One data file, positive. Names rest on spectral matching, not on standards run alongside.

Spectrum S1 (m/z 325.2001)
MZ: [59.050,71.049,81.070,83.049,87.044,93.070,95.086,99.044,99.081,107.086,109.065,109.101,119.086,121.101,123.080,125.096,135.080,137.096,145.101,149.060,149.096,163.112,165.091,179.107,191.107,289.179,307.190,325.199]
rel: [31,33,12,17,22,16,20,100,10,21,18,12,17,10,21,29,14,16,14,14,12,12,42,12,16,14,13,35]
label: ["C3H7O+","C4H7O+","C6H9+","C5H7O+","C4H7O2+","C7H9+","C7H11+","C5H7O2+","C6H11O+","C8H11+","C7H9O+","C8H13+","C9H11+","C9H13+","C8H11O+","C8H13O+","C9H11O+","C9H13O+","C11H13+","C9H9O2+","C10H13O+","C11H15O+","C10H13O2+","C11H15O2+","C12H15O2+","C18H25O3+ loss of 2 H2O","C18H27O4+ loss of H2O","C18H29O5+ precursor"]
Which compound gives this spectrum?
The ion is C18H29O5+. Observed at 3.0 min.

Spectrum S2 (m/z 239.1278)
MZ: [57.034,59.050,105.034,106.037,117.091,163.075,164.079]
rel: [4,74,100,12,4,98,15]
label: ["C3H5O+","C3H7O+","C7H5O+",null,"C6H13O2+","C10H11O2+ loss of C3H8O2",null]
What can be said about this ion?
Ion C13H19O4+, likely [M+H]+ of C13H18O4; structure open. Observed at 3.1 min.
Ranked candidates for C13H18O4 [M+H]+: 2-[2-(2-methoxyethoxy)ethoxy]-1-phenylethanone, COCCOCCOCC(=O)c1ccccc1, p=14%; 1-(2-hydroxypropoxy)propan-2-yl benzoate, CC(O)COCC(C)OC(=O)c1ccccc1, p=9%; none of these, p=77%

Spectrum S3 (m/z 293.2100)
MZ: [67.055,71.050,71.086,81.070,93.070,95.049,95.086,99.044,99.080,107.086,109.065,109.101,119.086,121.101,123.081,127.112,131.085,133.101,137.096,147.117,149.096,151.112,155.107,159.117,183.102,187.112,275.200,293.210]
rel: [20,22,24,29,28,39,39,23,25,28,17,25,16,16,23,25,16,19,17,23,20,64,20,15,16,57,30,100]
label: ["C5H7+","C4H7O+","C5H11+","C6H9+","C7H9+","C6H7O+","C7H11+","C5H7O2+","C6H11O+","C8H11+","C7H9O+","C8H13+","C9H11+","C9H13+","C8H11O+","C8H15O+","C10H11+","C10H13+","C9H13O+","C11H15+","C10H13O+","C10H15O+","C9H15O2+","C12H15+","C10H15O3+",null,"C18H27O2+ loss of H2O","C18H29O3+ precursor"]
What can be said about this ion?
The ion is C18H29O3+. Observed at 3.2 min.

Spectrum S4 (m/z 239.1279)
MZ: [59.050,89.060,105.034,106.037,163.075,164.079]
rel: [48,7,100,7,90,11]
label: ["C3H7O+","C4H9O2+","C7H5O+",null,"C10H11O2+ loss of C3H8O2",null]
Best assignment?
Ion C13H19O4+, likely [M+H]+ of C13H18O4; structure open. Class: Benzene and substituted derivatives. Observed at 3.2 min.
Ranked candidates for C13H18O4 [M+H]+: 1-(2-hydroxypropoxy)propan-2-yl benzoate, CC(O)COCC(C)OC(=O)c1ccccc1, p=10%; none of these, p=90%

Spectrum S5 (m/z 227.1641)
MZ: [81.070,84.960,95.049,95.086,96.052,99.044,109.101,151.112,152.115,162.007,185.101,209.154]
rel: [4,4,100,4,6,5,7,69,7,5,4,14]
label: ["C6H9+",null,"C6H7O+","C7H11+",null,"C5H7O2+","C8H13+","C10H15O+ loss of C3H8O2",null,null,null,"C13H21O2+ loss of H2O"]
Which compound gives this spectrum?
The ion is C13H23O3+. Observed at 3.3 min.

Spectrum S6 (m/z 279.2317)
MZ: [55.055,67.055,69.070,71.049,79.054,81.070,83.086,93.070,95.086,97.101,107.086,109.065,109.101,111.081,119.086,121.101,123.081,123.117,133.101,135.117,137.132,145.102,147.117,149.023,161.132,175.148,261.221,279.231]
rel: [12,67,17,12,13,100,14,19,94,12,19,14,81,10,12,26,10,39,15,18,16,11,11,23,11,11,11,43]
label: ["C4H7+","C5H7+","C5H9+","C4H7O+","C6H7+","C6H9+","C6H11+","C7H9+","C7H11+","C7H13+","C8H11+","C7H9O+","C8H13+","C7H11O+","C9H11+","C9H13+","C8H11O+","C9H15+","C10H13+","C10H15+","C10H17+","C11H13+","C11H15+",null,"C12H17+","C13H19+","C18H29O+ loss of H2O","C18H31O2+ precursor"]
Identity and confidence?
The ion is C18H31O2+. Class: Fatty Acyls. Observed at 3.3 min.

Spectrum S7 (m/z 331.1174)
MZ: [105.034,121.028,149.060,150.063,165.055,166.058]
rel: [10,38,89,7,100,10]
label: ["C7H5O+","C7H5O2+","C9H9O2+",null,"C9H9O3+",null]
Identity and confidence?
Ion C18H19O6+, likely [M+H]+ of C18H18O6; structure open. Class: Benzene and substituted derivatives. Observed at 3.3 min.
Ranked candidates for C18H18O6 [M+H]+: O=C(OCCOCCOC(=O)c1ccc(O)cc1)c1ccccc1 (in silico), p=15%; O=C(OCCOCCOC(=O)c1ccccc1O)c1ccccc1 (in silico), p=3%; none of these, p=82%

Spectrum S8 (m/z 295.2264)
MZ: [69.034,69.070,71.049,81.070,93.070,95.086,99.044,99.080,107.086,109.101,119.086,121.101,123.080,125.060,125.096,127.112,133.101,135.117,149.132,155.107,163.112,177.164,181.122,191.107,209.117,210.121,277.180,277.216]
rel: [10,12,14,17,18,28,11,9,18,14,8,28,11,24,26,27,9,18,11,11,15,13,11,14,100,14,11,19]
label: ["C4H5O+","C5H9+","C4H7O+","C6H9+","C7H9+","C7H11+","C5H7O2+","C6H11O+","C8H11+","C8H13+","C9H11+","C9H13+","C8H11O+","C7H9O2+","C8H13O+","C8H15O+","C10H13+","C10H15+","C11H17+","C9H15O2+","C11H15O+","C13H21+","C11H17O2+",null,"C12H17O3+ loss of C6H14",null,null,"C18H29O2+ loss of H2O"]
What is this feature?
The ion is C18H31O3+. Observed at 3.4 min.

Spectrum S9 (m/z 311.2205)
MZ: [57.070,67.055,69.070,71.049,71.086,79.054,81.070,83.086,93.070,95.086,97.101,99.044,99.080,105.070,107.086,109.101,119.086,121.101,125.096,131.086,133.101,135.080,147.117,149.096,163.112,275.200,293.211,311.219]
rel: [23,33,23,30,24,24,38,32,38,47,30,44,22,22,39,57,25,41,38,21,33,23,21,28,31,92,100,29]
label: ["C4H9+","C5H7+","C5H9+","C4H7O+","C5H11+","C6H7+","C6H9+","C6H11+","C7H9+","C7H11+","C7H13+","C5H7O2+","C6H11O+","C8H9+","C8H11+","C8H13+","C9H11+","C9H13+","C8H13O+","C10H11+","C10H13+","C9H11O+","C11H15+","C10H13O+","C11H15O+","C18H27O2+ loss of 2 H2O","C18H29O3+ loss of H2O","C18H31O4+ precursor"]
What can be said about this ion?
The ion is C18H31O4+. Observed at 3.5 min.

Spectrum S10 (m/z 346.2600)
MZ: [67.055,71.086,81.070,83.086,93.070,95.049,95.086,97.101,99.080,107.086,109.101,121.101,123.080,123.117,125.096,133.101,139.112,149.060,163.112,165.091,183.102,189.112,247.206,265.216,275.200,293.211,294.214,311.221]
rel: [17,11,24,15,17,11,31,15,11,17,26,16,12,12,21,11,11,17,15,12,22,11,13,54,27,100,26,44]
label: ["C5H7+","C5H11+","C6H9+","C6H11+","C7H9+","C6H7O+","C7H11+","C7H13+","C6H11O+","C8H11+","C8H13+","C9H13+","C8H11O+","C9H15+","C8H13O+","C10H13+","C9H15O+","C9H9O2+","C11H15O+","C10H13O2+","C10H15O3+","C9H17O4+","C17H27O+ loss of CH9NO4","C17H29O2+ loss of CH7NO3","C18H27O2+ loss of H9NO3","C18H29O3+ loss of 2 H2O + NH3",null,"C18H31O4+ loss of H2O + NH3"]
Identity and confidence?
Ion C18H36NO5+, likely [M+NH4]+ of C18H32O5; structure open. Observed at 3.5 min.

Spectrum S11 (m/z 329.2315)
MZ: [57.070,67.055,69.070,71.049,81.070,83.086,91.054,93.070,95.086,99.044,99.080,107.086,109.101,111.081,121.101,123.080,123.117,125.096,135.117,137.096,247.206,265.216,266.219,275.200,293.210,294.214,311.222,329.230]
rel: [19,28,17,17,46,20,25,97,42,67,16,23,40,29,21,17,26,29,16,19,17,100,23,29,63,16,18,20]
label: ["C4H9+","C5H7+","C5H9+","C4H7O+","C6H9+","C6H11+","C7H7+","C7H9+","C7H11+","C5H7O2+","C6H11O+","C8H11+","C8H13+","C7H11O+","C9H13+","C8H11O+","C9H15+","C8H13O+","C10H15+","C9H13O+","C17H27O+ loss of CH6O4","C17H29O2+ loss of CH2O2 + H2O",null,"C18H27O2+ loss of 3 H2O","C18H29O3+ loss of 2 H2O",null,"C18H31O4+ loss of H2O","C18H33O5+ precursor"]
Annotation?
Ion C18H33O5+, likely [M+H]+ of C18H32O5; structure open. Observed at 3.5 min.

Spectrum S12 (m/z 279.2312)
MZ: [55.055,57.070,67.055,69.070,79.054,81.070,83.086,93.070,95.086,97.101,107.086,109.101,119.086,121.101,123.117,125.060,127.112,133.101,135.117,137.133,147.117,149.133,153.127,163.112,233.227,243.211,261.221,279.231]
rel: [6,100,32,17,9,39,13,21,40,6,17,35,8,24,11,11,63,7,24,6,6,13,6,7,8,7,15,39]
label: ["C4H7+","C4H9+","C5H7+","C5H9+","C6H7+","C6H9+","C6H11+","C7H9+","C7H11+","C7H13+","C8H11+","C8H13+","C9H11+","C9H13+","C9H15+","C7H9O2+","C8H15O+","C10H13+","C10H15+","C10H17+","C11H15+","C11H17+","C10H17O+","C11H15O+","C17H29+ loss of CH2O2","C18H27+ loss of 2 H2O","C18H29O+ loss of H2O","C18H31O2+ precursor"]
Identity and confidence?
The ion is C18H31O2+. Observed at 3.5 min.

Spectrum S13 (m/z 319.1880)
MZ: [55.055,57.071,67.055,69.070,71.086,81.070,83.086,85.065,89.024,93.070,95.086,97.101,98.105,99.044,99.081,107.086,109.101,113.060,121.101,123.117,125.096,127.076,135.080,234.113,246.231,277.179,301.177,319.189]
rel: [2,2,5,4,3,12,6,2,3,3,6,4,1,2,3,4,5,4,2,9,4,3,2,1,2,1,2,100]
label: ["C4H7+","C4H9+","C5H7+","C5H9+","C5H11+","C6H9+","C6H11+","C5H9O+","C3H5O3+","C7H9+","C7H11+","C7H13+",null,"C5H7O2+","C6H11O+","C8H11+","C8H13+","C6H9O2+","C9H13+","C9H15+","C8H13O+","C7H11O2+","C9H11O+",null,null,null,"C17H26NaO3+ loss of H2O","C17H28NaO4+ precursor"]
Best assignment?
Ion C17H28NaO4+, likely [M+Na]+ of C17H28O4; structure open. Observed at 3.5 min.

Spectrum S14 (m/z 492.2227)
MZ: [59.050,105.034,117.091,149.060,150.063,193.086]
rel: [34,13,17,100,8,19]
label: ["C3H7O+","C7H5O+","C6H13O2+","C9H9O2+",null,"C11H13O3+"]
Identity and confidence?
Ion C25H34NO9+, likely [M+NH4]+ of C25H30O9; structure open. Class: Benzene and substituted derivatives. Observed at 3.6 min.

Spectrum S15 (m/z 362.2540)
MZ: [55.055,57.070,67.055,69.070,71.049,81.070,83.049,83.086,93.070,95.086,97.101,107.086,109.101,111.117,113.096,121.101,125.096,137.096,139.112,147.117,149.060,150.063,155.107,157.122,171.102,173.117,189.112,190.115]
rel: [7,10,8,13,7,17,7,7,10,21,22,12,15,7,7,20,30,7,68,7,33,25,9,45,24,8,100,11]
label: ["C4H7+","C4H9+","C5H7+","C5H9+","C4H7O+","C6H9+","C5H7O+","C6H11+","C7H9+","C7H11+","C7H13+","C8H11+","C8H13+","C8H15+","C7H13O+","C9H13+","C8H13O+","C9H13O+","C9H15O+","C11H15+","C9H9O2+",null,"C9H15O2+","C9H17O2+","C9H15O3+","C9H17O3+","C9H17O4+",null]
Annotation?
Ion C18H36NO6+, likely [M+NH4]+ of C18H32O6; structure open. Observed at 3.7 min.

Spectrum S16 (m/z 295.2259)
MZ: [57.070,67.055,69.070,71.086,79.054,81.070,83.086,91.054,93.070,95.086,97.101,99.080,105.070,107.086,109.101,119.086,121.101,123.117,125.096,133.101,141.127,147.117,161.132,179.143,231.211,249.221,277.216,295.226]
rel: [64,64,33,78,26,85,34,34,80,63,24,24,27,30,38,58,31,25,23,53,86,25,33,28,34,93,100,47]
label: ["C4H9+","C5H7+","C5H9+","C5H11+","C6H7+","C6H9+","C6H11+","C7H7+","C7H9+","C7H11+","C7H13+","C6H11O+","C8H9+","C8H11+","C8H13+","C9H11+","C9H13+","C9H15+","C8H13O+","C10H13+","C9H17O+","C11H15+","C12H17+","C12H19O+","C17H27+ loss of CH2O2 + H2O","C17H29O+ loss of CH2O2","C18H29O2+ loss of H2O","C18H31O3+ precursor"]
Best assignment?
The ion is C18H31O3+. Observed at 3.8 min.

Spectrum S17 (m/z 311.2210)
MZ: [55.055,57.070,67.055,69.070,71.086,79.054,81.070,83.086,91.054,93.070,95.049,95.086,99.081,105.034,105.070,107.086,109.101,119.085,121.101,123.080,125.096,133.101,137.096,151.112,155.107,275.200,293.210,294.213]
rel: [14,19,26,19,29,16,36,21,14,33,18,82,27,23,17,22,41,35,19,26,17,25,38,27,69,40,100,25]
label: ["C4H7+","C4H9+","C5H7+","C5H9+","C5H11+","C6H7+","C6H9+","C6H11+","C7H7+","C7H9+","C6H7O+","C7H11+","C6H11O+","C7H5O+","C8H9+","C8H11+","C8H13+","C9H11+","C9H13+","C8H11O+","C8H13O+","C10H13+","C9H13O+","C10H15O+","C9H15O2+","C18H27O2+ loss of 2 H2O","C18H29O3+ loss of H2O",null]
Best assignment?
The ion is C18H31O4+. Observed at 3.8 min.

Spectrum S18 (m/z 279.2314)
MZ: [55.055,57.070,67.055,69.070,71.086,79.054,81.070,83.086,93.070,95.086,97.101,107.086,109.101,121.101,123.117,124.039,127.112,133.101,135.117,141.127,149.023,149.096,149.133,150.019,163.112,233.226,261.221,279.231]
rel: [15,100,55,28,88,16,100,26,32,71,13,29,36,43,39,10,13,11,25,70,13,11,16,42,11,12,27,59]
label: ["C4H7+","C4H9+","C5H7+","C5H9+","C5H11+","C6H7+","C6H9+","C6H11+","C7H9+","C7H11+","C7H13+","C8H11+","C8H13+","C9H13+","C9H15+",null,"C8H15O+","C10H13+","C10H15+","C9H17O+",null,"C10H13O+","C11H17+",null,"C11H15O+","C17H29+ loss of CH2O2","C18H29O+ loss of H2O","C18H31O2+ precursor"]
What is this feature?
The ion is C18H31O2+. Observed at 4.0 min.

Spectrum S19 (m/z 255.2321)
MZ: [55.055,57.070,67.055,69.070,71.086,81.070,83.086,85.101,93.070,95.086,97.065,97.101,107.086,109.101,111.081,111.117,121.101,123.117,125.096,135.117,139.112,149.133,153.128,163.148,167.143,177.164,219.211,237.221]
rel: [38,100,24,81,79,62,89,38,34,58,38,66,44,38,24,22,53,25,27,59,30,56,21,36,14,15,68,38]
label: ["C4H7+","C4H9+","C5H7+","C5H9+","C5H11+","C6H9+","C6H11+","C6H13+","C7H9+","C7H11+","C6H9O+","C7H13+","C8H11+","C8H13+","C7H11O+","C8H15+","C9H13+","C9H15+","C8H13O+","C10H15+","C9H15O+",null,"C10H17O+",null,"C11H19O+ loss of C5H12O","C13H21+ loss of C3H10O2","C16H27+ loss of 2 H2O","C16H29O+ loss of H2O"]
Which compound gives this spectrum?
The ion is C16H31O2+. Class: Fatty Acyls. Observed at 4.0 min.

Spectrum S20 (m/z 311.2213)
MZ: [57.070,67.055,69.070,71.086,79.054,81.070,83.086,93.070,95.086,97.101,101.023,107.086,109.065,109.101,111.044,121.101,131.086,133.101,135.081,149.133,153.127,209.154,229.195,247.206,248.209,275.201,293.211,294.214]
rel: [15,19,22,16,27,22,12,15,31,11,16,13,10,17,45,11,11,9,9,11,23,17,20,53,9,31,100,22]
label: ["C4H9+","C5H7+","C5H9+","C5H11+","C6H7+","C6H9+","C6H11+","C7H9+","C7H11+","C7H13+","C4H5O3+","C8H11+","C7H9O+","C8H13+","C6H7O2+","C9H13+","C10H11+","C10H13+","C9H11O+","C11H17+","C10H17O+","C13H21O2+","C17H25+ loss of CH6O4","C17H27O+ loss of CH2O2 + H2O",null,"C18H27O2+ loss of 2 H2O","C18H29O3+ loss of H2O",null]
What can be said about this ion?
The ion is C18H31O4+. Observed at 4.0 min.

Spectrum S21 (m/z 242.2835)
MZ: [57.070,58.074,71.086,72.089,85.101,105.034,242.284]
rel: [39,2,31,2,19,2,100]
label: ["C4H9+",null,"C5H11+",null,"C6H13+",null,"C16H36N+ precursor"]
Annotation?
The ion is C16H36N+. Class: Organonitrogen compounds. Observed at 4.2 min.

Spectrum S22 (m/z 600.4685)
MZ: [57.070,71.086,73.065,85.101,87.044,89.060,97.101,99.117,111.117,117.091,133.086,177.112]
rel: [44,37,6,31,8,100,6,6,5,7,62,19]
label: ["C4H9+","C5H11+","C4H9O+","C6H13+","C4H7O2+","C4H9O2+","C7H13+","C7H15+","C8H15+","C6H13O2+","C6H13O3+","C8H17O4+"]
Which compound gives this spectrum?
[M+NH4]+ of Polidocanol (C30H62O10); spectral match. CCCCCCCCCCCCOCCOCCOCCOCCOCCOCCOCCOCCOCCO Chain, branch and double-bond positions are not determined. (Organic oxygen compounds > Organooxygen compounds). Observed at 4.4 min.

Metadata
Organism or sample type: Homo sapiens
Acquired on: Q Exactive
Run details: material: arm skin swab; time: day 5; extract: ethanol-water (9:1); method: C18 reverse phase, positive ESI, Q Exactive
